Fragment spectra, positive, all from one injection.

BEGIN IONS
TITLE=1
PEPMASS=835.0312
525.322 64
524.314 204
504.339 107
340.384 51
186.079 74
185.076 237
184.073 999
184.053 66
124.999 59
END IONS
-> Unassigned. Eluted at 9.5 min. Energy setting: 30.

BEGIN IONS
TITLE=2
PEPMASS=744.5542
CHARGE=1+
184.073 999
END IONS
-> Ion C41H79NO8P+, likely [M+H]+ of C41H78NO8P; structure open. Estimated probability 1.00. Eluted at 9.5 min. Energy setting: 30.
Peak assignments: 184.073 C5H15NO4P+

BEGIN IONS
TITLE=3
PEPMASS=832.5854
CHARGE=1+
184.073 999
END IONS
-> Ion C48H83NO8P+, likely [M+H]+ of C48H82NO8P; structure open. Estimated probability 0.99. Eluted at 9.5 min. Energy setting: 30.
Peak assignments: 184.073 C5H15NO4P+

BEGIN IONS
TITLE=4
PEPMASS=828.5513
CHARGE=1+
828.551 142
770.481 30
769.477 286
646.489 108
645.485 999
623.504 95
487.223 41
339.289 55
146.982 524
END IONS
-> Ion C46H80NNaO8P+, likely [M+Na]+ of C46H80NO8P; structure open. Estimated probability 0.97. Eluted at 9.5 min. Energy setting: 30.
Peak assignments: 146.982 C2H5NaO4P+; 339.289 C21H39O3+; 623.504 C41H67O4+; 769.477 C43H71NaO8P+ (loss of C3H9N); 828.551 C46H80NNaO8P+ (precursor)

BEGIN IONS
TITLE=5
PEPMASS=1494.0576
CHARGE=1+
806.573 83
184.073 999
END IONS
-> Unknown. Eluted at 9.6 min. Energy setting: 30.

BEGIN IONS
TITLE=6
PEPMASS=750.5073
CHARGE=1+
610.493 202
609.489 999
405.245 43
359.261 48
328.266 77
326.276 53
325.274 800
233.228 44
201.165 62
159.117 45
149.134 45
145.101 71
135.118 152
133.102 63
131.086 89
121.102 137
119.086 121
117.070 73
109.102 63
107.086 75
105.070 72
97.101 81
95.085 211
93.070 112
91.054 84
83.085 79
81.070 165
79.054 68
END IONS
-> Fragments are those of a phosphatidylethanolamine. Mass fits PE 37:6, C42H72NO8P, as [M+H]+. Eluted at 9.5 min. Energy setting: 30.
Peak assignments: 79.054 C6H7+; 81.070 C6H9+; 83.085 C6H11+; 91.054 C7H7+; 93.070 C7H9+; 95.085 C7H11+; 97.101 C7H13+; 105.070 C8H9+; 107.086 C8H11+; 109.102 C8H13+; 117.070 C9H9+; 119.086 C9H11+; 121.102 C9H13+; 131.086 C10H11+; 133.102 C10H13+; 135.118 C10H15+; 145.101 C11H13+; 159.117 C12H15+; 325.274 C20H37O3+; 609.489 C40H65O4+

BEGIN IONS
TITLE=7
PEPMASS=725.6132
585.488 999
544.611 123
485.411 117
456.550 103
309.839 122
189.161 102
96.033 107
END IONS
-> Unknown. Eluted at 9.5 min. Energy setting: 30.

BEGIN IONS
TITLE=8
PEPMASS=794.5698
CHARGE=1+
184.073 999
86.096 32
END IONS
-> Ion C45H81NO8P+, likely [M+H]+ of C45H80NO8P; structure open. Estimated probability 1.00. Eluted at 9.5 min. Energy setting: 30.
Peak assignments: 184.073 C5H15NO4P+

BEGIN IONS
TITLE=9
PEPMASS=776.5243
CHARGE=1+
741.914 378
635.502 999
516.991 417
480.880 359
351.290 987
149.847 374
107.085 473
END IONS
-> Level 3: PE 39:7 | C44H74NO8P | [M+H]+. Eluted at 9.6 min. Energy setting: 30.
Peak assignments: 107.085 C8H11+; 351.290 C22H39O3+; 635.502 C42H67O4+

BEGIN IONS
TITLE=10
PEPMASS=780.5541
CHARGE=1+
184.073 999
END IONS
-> Ion C44H79NO8P+, likely [M+H]+ of C44H78NO8P; structure open. Estimated probability 1.00. Eluted at 9.5 min. Energy setting: 30.
Peak assignments: 184.073 C5H15NO4P+

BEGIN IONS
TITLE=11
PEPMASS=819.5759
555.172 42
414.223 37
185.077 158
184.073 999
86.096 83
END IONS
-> No confident match or formula. Eluted at 9.5 min. Energy setting: 30.

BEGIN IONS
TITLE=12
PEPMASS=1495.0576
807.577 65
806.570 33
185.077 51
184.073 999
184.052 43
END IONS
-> Unknown. Eluted at 9.5 min. Energy setting: 30.

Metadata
Source: Caenorhabditis elegans
MS platform: Thermo Orbitrap ID-X Tribrid
Study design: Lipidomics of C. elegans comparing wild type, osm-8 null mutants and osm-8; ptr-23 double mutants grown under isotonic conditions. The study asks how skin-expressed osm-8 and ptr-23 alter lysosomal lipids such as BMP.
Sample metadata: time: day 1 adult; material: whole worms (day 1 adults); genotype: wild type; method: positive mode lipidomics, C18; medium: NGM plates with OP50, 51 mM NaCl
Data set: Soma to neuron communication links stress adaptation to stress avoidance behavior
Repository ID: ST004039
